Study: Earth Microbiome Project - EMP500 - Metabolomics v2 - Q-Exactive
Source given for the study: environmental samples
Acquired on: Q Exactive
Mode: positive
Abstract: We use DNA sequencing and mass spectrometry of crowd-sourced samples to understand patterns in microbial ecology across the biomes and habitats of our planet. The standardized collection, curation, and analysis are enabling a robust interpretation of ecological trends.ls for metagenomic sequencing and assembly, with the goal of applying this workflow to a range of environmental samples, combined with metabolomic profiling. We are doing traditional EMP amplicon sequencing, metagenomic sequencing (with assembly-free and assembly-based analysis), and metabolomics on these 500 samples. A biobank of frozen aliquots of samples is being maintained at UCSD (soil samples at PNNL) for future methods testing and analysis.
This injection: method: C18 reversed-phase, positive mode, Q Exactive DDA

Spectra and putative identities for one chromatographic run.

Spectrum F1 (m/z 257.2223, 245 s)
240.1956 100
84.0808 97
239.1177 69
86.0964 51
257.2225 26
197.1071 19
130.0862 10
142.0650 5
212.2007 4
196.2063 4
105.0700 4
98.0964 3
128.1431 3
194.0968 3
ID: Likely formula C14H28N2O2 ([M+H]+, ion C14H29N2O2+). Estimated probability 0.90.

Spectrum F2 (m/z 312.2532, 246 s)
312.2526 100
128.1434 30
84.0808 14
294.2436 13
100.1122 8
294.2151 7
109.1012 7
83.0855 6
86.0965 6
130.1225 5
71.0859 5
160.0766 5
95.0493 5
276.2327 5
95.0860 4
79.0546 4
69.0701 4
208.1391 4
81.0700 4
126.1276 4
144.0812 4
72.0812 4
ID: The ion is C18H34NO3+. Estimated probability 1.00.
Possible structures for C18H30O3 [M+NH4]+ (probability): 0.20 8-(5-hexylfuran-2-yl)octanoic acid, CCCCCCc1ccc(CCCCCCCC(=O)O)o1 | 0.80 something else

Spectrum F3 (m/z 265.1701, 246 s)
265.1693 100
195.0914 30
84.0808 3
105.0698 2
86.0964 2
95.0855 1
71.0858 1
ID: Peaks explained: 195.0914 C13H11N2+, 105.0698 C8H9+, 86.0964 C5H12N+, 84.0808 C5H10N+. The ion is C18H21N2+. Estimated probability 0.99.
Possible structures for C18H20N2 [M+H]+ (probability): 0.06 CC(C)CCNc1c2ccccc2nc2ccccc12 (in silico) | 0.05 N-pentylacridin-9-amine, CCCCCNc1c2ccccc2nc2ccccc12 | 0.89 something else

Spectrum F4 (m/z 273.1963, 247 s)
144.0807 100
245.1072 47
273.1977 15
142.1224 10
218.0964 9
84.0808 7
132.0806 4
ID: Fragment formulas: 144.0807 C10H10N+, 142.1224 C8H16NO+, 84.0808 C5H10N+. Likely formula C17H24N2O ([M+H]+, ion C17H25N2O+). Class: Indoles and derivatives. Estimated probability 0.93.
Possible structures for C17H24N2O [M+H]+ (probability): 0.13 7-[2-(1H-indol-3-yl)ethylamino]heptanal, O=CCCCCCCNCCc1c[nH]c2ccccc12 | 0.87 something else

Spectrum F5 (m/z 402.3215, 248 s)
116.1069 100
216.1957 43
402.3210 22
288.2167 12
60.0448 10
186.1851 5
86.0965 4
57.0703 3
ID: Best formula C22H43NO5 as [M+H]+; not identified further.

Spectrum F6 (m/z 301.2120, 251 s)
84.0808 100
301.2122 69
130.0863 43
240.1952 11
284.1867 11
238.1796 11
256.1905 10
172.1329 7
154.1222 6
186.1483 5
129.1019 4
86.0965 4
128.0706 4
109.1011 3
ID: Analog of Lys-C8:0 (CCCCCCCC(=O)NC(CCCCN)C(=O)O); mass difference +27.9949, +CO. 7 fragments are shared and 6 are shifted. Ion C15H29N2O4+, neutral C15H28N2O4. The link is tentative.

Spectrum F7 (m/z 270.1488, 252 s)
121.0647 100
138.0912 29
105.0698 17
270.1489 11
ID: FA 9:4 amide of tyramine, C17H19NO2, [M+H]+ (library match). Compound class: N-acyl amide.

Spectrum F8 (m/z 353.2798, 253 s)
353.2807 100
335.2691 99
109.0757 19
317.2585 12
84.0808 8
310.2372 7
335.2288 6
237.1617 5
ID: The ion is C20H37N2O3+. Estimated probability 1.00.

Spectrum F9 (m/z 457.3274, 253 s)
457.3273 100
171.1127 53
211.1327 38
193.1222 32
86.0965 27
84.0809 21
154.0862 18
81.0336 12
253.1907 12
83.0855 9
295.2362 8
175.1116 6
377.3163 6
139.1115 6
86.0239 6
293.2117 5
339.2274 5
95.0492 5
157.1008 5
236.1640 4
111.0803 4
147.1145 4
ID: Fragment formulas: 211.1327 C12H19O3+, 193.1222 C12H17O2+, 171.1127 C8H15N2O2+, 154.0862 C8H12NO2+, 86.0965 C5H12N+, 84.0809 C5H10N+. Formula only (level 4): C24H44N2O6, [M+H]+.

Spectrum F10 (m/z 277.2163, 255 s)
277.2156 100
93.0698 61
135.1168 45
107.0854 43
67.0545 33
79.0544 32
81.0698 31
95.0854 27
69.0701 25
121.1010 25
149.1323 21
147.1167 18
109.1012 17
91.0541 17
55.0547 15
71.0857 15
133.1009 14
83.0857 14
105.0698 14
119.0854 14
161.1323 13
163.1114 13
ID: Peaks explained: 135.1168 C10H15+, 107.0854 C8H11+, 93.0698 C7H9+, 67.0545 C5H7+. [M+H]+ of FA 18:4, C18H28O2; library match, given at the level the spectrum supports. (fatty acid)

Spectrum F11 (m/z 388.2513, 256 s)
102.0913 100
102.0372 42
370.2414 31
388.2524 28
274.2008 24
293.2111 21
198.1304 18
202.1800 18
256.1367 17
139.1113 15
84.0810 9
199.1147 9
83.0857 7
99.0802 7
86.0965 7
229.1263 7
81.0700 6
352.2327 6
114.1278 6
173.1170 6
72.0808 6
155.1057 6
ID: Assigned ions: 370.2414 C20H36NO3S+, 274.2008 C14H28NO4+, 102.0913 C5H12NO+, 102.0372 C4H8NS+. Ion formula probably C20H38NO4S+. Estimated probability 0.78.

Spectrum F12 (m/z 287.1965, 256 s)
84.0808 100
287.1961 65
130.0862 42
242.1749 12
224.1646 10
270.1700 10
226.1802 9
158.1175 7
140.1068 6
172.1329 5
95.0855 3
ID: Assigned ions: 242.1749 C13H24NO3+, 130.0862 C6H12NO2+, 84.0808 C5H10N+. Level 3: related to the [M+H]+ ion of Lys-C8:0, CCCCCCCC(=O)NC(CCCCN)C(=O)O, with +O -H2 (+13.9793 Da). (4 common, 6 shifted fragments) That gives C14H26N2O4 ([M+H]+). Treat the relationship as a lead only.

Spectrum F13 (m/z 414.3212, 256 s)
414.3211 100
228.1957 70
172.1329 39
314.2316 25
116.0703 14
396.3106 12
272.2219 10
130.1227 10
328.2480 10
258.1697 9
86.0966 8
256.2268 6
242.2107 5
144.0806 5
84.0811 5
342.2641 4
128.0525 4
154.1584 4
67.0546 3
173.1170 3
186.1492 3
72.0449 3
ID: The ion is C23H44NO5+. Estimated probability 0.93.

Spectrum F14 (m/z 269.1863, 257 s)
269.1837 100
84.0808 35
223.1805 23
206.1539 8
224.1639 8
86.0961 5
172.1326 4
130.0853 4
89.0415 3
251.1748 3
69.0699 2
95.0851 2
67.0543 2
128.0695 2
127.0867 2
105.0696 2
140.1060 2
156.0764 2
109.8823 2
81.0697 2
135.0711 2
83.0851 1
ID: Unassigned.

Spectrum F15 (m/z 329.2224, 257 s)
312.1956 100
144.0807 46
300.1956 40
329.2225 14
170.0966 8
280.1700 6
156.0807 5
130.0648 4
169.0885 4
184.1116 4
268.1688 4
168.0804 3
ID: Likely formula C20H28N2O2 ([M+H]+, ion C20H29N2O2+). Estimated probability 0.87.
Possible structures for C20H28N2O2 [M+H]+ (probability): 0.13 COC(=O)CCCCCCCC1NCCc2c1[nH]c1ccccc21 (in silico) | 0.87 something else

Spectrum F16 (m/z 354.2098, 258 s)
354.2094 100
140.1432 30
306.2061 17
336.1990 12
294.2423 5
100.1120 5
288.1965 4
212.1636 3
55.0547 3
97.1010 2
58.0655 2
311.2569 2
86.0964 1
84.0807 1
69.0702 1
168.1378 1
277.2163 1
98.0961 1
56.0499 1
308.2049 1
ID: Peaks explained: 306.2061 C18H28NO3+, 140.1432 C9H18N+. The ion is C19H32NO3S+. Estimated probability 0.91.

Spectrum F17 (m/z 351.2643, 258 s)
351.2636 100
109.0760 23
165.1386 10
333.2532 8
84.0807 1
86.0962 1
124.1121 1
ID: The ion is C20H35N2O3+. Estimated probability 0.99.

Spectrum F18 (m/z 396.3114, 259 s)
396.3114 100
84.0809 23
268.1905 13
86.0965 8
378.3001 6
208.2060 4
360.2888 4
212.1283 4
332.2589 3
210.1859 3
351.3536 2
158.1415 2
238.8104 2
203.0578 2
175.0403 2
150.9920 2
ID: Ion formula probably C23H42NO4+. Estimated probability 0.66.

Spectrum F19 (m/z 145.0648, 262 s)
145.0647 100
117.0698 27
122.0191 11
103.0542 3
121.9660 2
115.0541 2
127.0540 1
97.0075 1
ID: Fragment formulas: 127.0540 C10H7+, 117.0698 C9H9+, 115.0541 C9H7+, 103.0542 C8H7+. The ion is C10H9O+. Estimated probability 1.00.

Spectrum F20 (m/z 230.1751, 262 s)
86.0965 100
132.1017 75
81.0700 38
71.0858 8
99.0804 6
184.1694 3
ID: Likely formula C12H23NO3 ([M+H]+, ion C12H24NO3+). Class: Carboxylic acids and derivatives. Estimated probability 0.99.

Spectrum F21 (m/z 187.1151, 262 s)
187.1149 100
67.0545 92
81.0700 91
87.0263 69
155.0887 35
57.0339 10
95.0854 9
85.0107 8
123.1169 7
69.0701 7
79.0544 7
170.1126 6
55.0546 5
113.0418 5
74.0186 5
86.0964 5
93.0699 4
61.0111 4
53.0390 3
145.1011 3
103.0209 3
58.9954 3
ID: The ion is C10H19OS+. Estimated probability 1.00.

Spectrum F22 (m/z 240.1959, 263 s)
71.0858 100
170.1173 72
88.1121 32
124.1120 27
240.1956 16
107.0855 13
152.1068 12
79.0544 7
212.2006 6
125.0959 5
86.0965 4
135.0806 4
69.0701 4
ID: Fragment formulas: 170.1173 C9H16NO2+, 152.1068 C9H14NO+, 124.1120 C8H14N+, 107.0855 C8H11+, 88.1121 C5H14N+, 71.0858 C5H11+. The ion is C14H26NO2+. Class: Fatty Acyls. Estimated probability 1.00.

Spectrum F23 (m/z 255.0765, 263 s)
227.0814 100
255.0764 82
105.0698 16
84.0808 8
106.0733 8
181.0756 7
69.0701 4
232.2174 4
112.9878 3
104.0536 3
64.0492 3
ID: Ion formula probably C14H11N2O3+. Estimated probability 0.73.
Possible structures for C14H10N2O3 [M+H]+ (probability): 0.11 6-methyl-5-oxobenzo[c][2,7]naphthyridine-8-carboxylic acid, Cn1c(=O)c2cnccc2c2ccc(C(=O)O)cc21 | 0.89 something else

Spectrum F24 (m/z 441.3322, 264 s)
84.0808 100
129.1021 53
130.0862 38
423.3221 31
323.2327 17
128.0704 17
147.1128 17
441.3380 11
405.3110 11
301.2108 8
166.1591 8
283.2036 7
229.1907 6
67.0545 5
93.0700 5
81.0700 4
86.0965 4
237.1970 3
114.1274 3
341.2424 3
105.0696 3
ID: Peaks explained: 423.3221 C24H43N2O4+, 323.2327 C18H31N2O3+, 130.0862 C6H12NO2+, 129.1021 C6H13N2O+, 128.0704 C6H10NO2+, 84.0808 C5H10N+. Likely formula C24H44N2O5 ([M+H]+, ion C24H45N2O5+). Class: Carboxylic acids and derivatives. Estimated probability 0.85.

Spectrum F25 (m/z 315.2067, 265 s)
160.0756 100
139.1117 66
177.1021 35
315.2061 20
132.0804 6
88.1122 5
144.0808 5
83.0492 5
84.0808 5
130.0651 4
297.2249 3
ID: Fragment formulas: 160.0756 C10H10NO+, 139.1117 C9H15O+. Likely formula C19H26N2O2 ([M+H]+, ion C19H27N2O2+). Class: Indoles and derivatives. Estimated probability 0.93.
